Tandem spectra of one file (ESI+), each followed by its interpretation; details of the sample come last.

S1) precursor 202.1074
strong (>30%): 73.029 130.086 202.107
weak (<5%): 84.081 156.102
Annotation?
Composition C9H16NO4+; not identified further. Likely class: Carboxylic acids and derivatives. RT 13.8 min.
Peaks: 73.029: C3H5O2+; 130.086: C6H12NO2+ (C3H4O2 lost); 202.107: C9H16NO4+ (precursor)

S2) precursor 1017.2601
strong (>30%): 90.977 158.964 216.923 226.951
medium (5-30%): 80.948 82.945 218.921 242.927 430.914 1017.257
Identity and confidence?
Unassigned. RT 13.9 min.

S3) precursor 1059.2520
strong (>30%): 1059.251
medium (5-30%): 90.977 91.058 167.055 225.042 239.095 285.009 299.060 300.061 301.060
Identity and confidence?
No annotation. RT 13.9 min.

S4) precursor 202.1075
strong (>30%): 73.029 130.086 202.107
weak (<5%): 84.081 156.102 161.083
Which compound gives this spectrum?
Composition C9H16NO4+; not identified further. Likely class: Carboxylic acids and derivatives. RT 13.5 min.
Peaks: 73.029: C3H5O2+; 130.086: C6H12NO2+ (C3H4O2 lost); 202.107: C9H16NO4+ (precursor)

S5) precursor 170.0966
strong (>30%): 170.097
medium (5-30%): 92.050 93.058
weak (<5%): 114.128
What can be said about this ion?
Composition C12H12N+; not identified further. Likely class: Benzene and substituted derivatives. RT 13.5 min.
Peaks: 92.050: C6H6N+ (C6H6 lost); 93.058: C6H7N+•; 170.097: C12H12N+ (precursor)

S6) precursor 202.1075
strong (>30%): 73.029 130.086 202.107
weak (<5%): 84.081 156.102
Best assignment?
Composition C9H16NO4+; not identified further. Likely class: Carboxylic acids and derivatives. RT 13.7 min.
Peaks: 73.029: C3H5O2+; 130.086: C6H12NO2+ (C3H4O2 lost); 202.107: C9H16NO4+ (precursor)

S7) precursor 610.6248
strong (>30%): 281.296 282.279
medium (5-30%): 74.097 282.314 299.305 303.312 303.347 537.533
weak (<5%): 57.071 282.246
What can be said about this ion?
Unassigned. RT 13.9 min.

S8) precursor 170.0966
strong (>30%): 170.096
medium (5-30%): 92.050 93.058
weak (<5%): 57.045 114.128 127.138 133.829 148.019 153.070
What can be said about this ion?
Composition C12H12N+; not identified further. Likely class: Benzene and substituted derivatives. RT 13.2 min.
Peaks: 92.050: C6H6N+ (C6H6 lost); 93.058: C6H7N+•; 153.070: C12H9+ (NH3 lost); 170.096: C12H12N+ (precursor)

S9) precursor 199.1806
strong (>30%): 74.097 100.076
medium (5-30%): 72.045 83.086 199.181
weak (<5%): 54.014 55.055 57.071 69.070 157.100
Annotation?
C11H23N2O+; most likely C11H22N2O as [M+H]+. No structure assigned. Likely class: Organic carbonic acids and derivatives. RT 14.1 min.
Peaks: 72.045: C3H6NO+; 74.097: C4H12N+; 83.086: C6H11+; 100.076: C5H10NO+ (C6H13N lost); 199.181: C11H23N2O+ (precursor)
Possible structures for C11H22N2O [M+H]+ (probability): 3-cyclohexyl-1,1-diethylurea, CCN(CC)C(=O)NC1CCCCC1: 20%; something else: 80%

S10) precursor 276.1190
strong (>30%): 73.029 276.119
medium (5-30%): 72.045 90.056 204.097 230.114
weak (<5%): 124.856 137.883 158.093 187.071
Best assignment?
Composition C10H18N3O6+; not identified further. RT 13.8 min.
Peaks: 72.045: C3H6NO+; 73.029: C3H5O2+; 90.056: C3H8NO2+; 230.114: C9H16N3O4+ (CH2O2 lost); 276.119: C10H18N3O6+ (precursor)

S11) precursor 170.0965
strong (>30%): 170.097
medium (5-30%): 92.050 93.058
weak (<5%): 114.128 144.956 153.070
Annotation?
Composition C12H12N+; not identified further. Likely class: Benzene and substituted derivatives. RT 13.1 min.
Peaks: 92.050: C6H6N+ (C6H6 lost); 93.058: C6H7N+•; 153.070: C12H9+ (NH3 lost); 170.097: C12H12N+ (precursor)

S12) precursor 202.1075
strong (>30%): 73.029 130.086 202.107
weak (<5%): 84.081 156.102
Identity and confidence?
Composition C9H16NO4+; not identified further. Likely class: Carboxylic acids and derivatives. RT 13.6 min.
Peaks: 73.029: C3H5O2+; 130.086: C6H12NO2+ (C3H4O2 lost); 202.107: C9H16NO4+ (precursor)

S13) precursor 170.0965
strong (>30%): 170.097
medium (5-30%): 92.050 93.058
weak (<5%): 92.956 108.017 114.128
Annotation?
Composition C12H12N+; not identified further. Likely class: Benzene and substituted derivatives. RT 13.4 min.
Peaks: 92.050: C6H6N+ (C6H6 lost); 93.058: C6H7N+•; 170.097: C12H12N+ (precursor)

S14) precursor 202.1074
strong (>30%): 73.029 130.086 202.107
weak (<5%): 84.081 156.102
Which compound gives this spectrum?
Composition C9H16NO4+; not identified further. Likely class: Carboxylic acids and derivatives. RT 13.2 min.
Peaks: 73.029: C3H5O2+; 130.086: C6H12NO2+ (C3H4O2 lost); 202.107: C9H16NO4+ (precursor)

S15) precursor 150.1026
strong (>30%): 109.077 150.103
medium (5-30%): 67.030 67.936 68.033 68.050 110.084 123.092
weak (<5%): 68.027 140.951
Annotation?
Composition C8H12N3+; not identified further. RT 14.1 min.
Peaks: 67.030: C3H3N2+ (C5H9N lost); 68.050: C4H6N+ (C4H6N2 lost); 109.077: C6H9N2+ (C2H3N lost); 123.092: C7H11N2+ (HCN lost); 150.103: C8H12N3+ (precursor)

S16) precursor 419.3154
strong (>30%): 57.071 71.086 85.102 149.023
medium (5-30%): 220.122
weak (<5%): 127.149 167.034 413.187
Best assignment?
Composition C26H43O4+; not identified further. Likely class: Benzene and substituted derivatives. RT 14.1 min.
Peaks: 57.071: C4H9+; 71.086: C5H11+; 85.102: C6H13+; 149.023: C8H5O3+

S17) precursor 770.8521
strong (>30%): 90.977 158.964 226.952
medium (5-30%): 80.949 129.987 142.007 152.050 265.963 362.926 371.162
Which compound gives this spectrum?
No confident match or formula. RT 13.1 min.

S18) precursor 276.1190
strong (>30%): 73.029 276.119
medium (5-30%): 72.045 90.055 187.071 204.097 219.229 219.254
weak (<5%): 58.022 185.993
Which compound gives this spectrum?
Composition C10H18N3O6+; not identified further. RT 13.3 min.
Peaks: 72.045: C3H6NO+; 73.029: C3H5O2+; 90.055: C3H8NO2+; 187.071: C7H11N2O4+ (C3H7NO2 lost); 276.119: C10H18N3O6+ (precursor)

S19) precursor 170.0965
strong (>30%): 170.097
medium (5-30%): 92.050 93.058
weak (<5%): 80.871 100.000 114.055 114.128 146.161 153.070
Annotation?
Composition C12H12N+; not identified further. Likely class: Benzene and substituted derivatives. RT 13.9 min.
Peaks: 92.050: C6H6N+ (C6H6 lost); 93.058: C6H7N+•; 153.070: C12H9+ (NH3 lost); 170.097: C12H12N+ (precursor)

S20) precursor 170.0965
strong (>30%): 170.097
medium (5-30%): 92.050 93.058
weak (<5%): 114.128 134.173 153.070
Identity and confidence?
Composition C12H12N+; not identified further. Likely class: Benzene and substituted derivatives. RT 13.7 min.
Peaks: 92.050: C6H6N+ (C6H6 lost); 93.058: C6H7N+•; 153.070: C12H9+ (NH3 lost); 170.097: C12H12N+ (precursor)

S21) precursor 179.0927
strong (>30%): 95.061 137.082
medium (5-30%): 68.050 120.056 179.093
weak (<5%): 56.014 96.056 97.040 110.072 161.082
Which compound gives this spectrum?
Composition C8H11N4O+; not identified further. RT 14.2 min.
Peaks: 56.014: C2H2NO+; 68.050: C4H6N+; 95.061: C5H7N2+ (C3H4N2O lost); 120.056: C6H6N3+ (C2H5NO lost); 137.082: C6H9N4+ (C2H2O lost); 179.093: C8H11N4O+ (precursor)

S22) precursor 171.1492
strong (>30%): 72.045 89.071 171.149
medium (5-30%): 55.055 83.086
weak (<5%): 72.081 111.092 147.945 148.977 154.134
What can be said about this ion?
C9H19N2O+; most likely C9H18N2O as [M+H]+. No structure assigned. RT 14.0 min.
Peaks: 55.055: C4H7+; 72.045: C3H6NO+ (C6H13N lost); 72.081: C4H10N+ (C5H9NO lost); 83.086: C6H11+ (C3H8N2O lost); 89.071: C3H9N2O+ (C6H10 lost); 171.149: C9H19N2O+ (precursor)
Possible structures for C9H18N2O [M+H]+ (probability): 3-Cyclohexyl-1,1-dimethylurea, CN(C)C(=O)NC1CCCCC1: 14%; something else: 86%

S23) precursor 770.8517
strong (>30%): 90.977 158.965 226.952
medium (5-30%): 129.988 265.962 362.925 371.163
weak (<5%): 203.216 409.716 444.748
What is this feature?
No annotation. RT 13.6 min.

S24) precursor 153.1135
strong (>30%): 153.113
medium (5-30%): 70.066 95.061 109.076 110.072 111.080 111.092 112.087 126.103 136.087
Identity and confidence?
Composition C7H13N4+; not identified further. RT 14.1 min.
Peaks: 70.066: C4H8N+ (C3H5N3 lost); 95.061: C5H7N2+ (C2H6N2 lost); 109.076: C6H9N2+ (CH4N2 lost); 110.072: C5H8N3+ (C2H5N lost); 111.092: C6H11N2+ (CH2N2 lost); 112.087: C5H10N3+ (C2H3N lost); 126.103: C6H12N3+ (HCN lost); 136.087: C7H10N3+ (NH3 lost); 153.113: C7H13N4+ (precursor)

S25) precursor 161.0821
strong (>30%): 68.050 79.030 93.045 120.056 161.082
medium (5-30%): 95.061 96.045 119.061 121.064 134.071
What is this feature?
Composition C8H9N4+; not identified further. RT 14.2 min.
Peaks: 68.050: C4H6N+ (C4H3N3 lost); 79.030: C4H3N2+ (C4H6N2 lost); 93.045: C5H5N2+ (C3H4N2 lost); 95.061: C5H7N2+ (C3H2N2 lost); 119.061: C7H7N2+ (CH2N2 lost); 120.056: C6H6N3+ (C2H3N lost); 121.064: C6H7N3+•; 134.071: C7H8N3+ (HCN lost); 161.082: C8H9N4+ (precursor)

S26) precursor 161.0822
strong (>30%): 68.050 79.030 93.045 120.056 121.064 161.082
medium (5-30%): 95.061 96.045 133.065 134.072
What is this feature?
Composition C8H9N4+; not identified further. RT 14.1 min.
Peaks: 68.050: C4H6N+ (C4H3N3 lost); 79.030: C4H3N2+ (C4H6N2 lost); 93.045: C5H5N2+ (C3H4N2 lost); 95.061: C5H7N2+ (C3H2N2 lost); 120.056: C6H6N3+ (C2H3N lost); 121.064: C6H7N3+•; 134.072: C7H8N3+ (HCN lost); 161.082: C8H9N4+ (precursor)

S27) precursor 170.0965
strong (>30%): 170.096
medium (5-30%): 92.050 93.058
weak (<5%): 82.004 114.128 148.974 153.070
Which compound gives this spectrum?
Composition C12H12N+; not identified further. Likely class: Benzene and substituted derivatives. RT 13.6 min.
Peaks: 92.050: C6H6N+ (C6H6 lost); 93.058: C6H7N+•; 153.070: C12H9+ (NH3 lost); 170.096: C12H12N+ (precursor)

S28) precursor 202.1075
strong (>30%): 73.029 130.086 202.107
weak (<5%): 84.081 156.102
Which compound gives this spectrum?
Composition C9H16NO4+; not identified further. RT 13.1 min.
Peaks: 73.029: C3H5O2+; 130.086: C6H12NO2+ (C3H4O2 lost); 202.107: C9H16NO4+ (precursor)

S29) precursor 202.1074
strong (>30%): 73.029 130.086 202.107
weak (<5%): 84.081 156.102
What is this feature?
Composition C9H16NO4+; not identified further. RT 13.3 min.
Peaks: 73.029: C3H5O2+; 130.086: C6H12NO2+ (C3H4O2 lost); 202.107: C9H16NO4+ (precursor)

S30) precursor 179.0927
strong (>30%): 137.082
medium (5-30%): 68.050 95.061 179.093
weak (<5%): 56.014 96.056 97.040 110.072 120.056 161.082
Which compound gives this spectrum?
Composition C8H11N4O+; not identified further. RT 14.1 min.
Peaks: 68.050: C4H6N+; 95.061: C5H7N2+ (C3H4N2O lost); 137.082: C6H9N4+ (C2H2O lost); 179.093: C8H11N4O+ (precursor)

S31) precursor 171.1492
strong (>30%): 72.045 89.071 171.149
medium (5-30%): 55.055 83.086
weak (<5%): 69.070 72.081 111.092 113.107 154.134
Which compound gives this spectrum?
C9H19N2O+; most likely C9H18N2O as [M+H]+. No structure assigned. RT 14.1 min.
Peaks: 55.055: C4H7+; 72.045: C3H6NO+ (C6H13N lost); 83.086: C6H11+ (C3H8N2O lost); 89.071: C3H9N2O+ (C6H10 lost); 171.149: C9H19N2O+ (precursor)
Possible structures for C9H18N2O [M+H]+ (probability): 3-Cyclohexyl-1,1-dimethylurea, CN(C)C(=O)NC1CCCCC1: 14%; something else: 86%

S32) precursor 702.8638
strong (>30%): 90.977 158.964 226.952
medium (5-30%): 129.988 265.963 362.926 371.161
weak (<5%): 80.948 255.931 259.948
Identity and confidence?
No confident match or formula. RT 13.5 min.

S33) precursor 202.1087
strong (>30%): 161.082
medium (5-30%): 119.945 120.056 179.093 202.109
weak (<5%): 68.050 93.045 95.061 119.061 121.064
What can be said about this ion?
Composition C10H12N5+; not identified further. RT 14.2 min.
Peaks: 93.045: C5H5N2+; 120.056: C6H6N3+ (C4H6N2 lost); 161.082: C8H9N4+ (C2H3N lost); 202.109: C10H12N5+ (precursor)

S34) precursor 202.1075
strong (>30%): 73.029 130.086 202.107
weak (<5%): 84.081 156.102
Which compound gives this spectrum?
Composition C9H16NO4+; not identified further. Likely class: Carboxylic acids and derivatives. RT 13.4 min.
Peaks: 73.029: C3H5O2+; 130.086: C6H12NO2+ (C3H4O2 lost); 202.107: C9H16NO4+ (precursor)

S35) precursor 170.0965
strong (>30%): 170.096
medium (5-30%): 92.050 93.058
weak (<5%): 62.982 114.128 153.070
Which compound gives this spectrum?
Composition C12H12N+; not identified further. Likely class: Benzene and substituted derivatives. RT 13.3 min.
Peaks: 92.050: C6H6N+ (C6H6 lost); 93.058: C6H7N+•; 153.070: C12H9+ (NH3 lost); 170.096: C12H12N+ (precursor)

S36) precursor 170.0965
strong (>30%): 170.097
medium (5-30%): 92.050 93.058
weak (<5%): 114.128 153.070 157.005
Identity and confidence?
Composition C12H12N+; not identified further. Likely class: Benzene and substituted derivatives. RT 13.7 min.
Peaks: 92.050: C6H6N+ (C6H6 lost); 93.058: C6H7N+•; 153.070: C12H9+ (NH3 lost); 170.097: C12H12N+ (precursor)

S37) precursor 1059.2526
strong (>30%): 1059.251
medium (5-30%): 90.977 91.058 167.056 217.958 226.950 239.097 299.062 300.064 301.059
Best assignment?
Unknown. RT 13.8 min.

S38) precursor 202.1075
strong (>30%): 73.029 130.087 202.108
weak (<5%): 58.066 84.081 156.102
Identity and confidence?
Composition C9H16NO4+; not identified further. Likely class: Carboxylic acids and derivatives. RT 13.7 min.
Peaks: 73.029: C3H5O2+; 130.087: C6H12NO2+ (C3H4O2 lost); 202.108: C9H16NO4+ (precursor)

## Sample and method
Source given for the study: environmental samples
Mass spectrometer: Q Exactive HF
Preparation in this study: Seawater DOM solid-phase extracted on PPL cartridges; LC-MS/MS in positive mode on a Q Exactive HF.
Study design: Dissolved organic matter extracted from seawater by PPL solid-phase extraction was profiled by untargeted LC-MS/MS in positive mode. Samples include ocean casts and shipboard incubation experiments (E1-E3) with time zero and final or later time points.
Run details: extract: PPL solid-phase extraction; material: seawater dissolved organic matter; method: LC-MS/MS positive mode, Q Exactive HF; setting: incubation experiment E2
Title: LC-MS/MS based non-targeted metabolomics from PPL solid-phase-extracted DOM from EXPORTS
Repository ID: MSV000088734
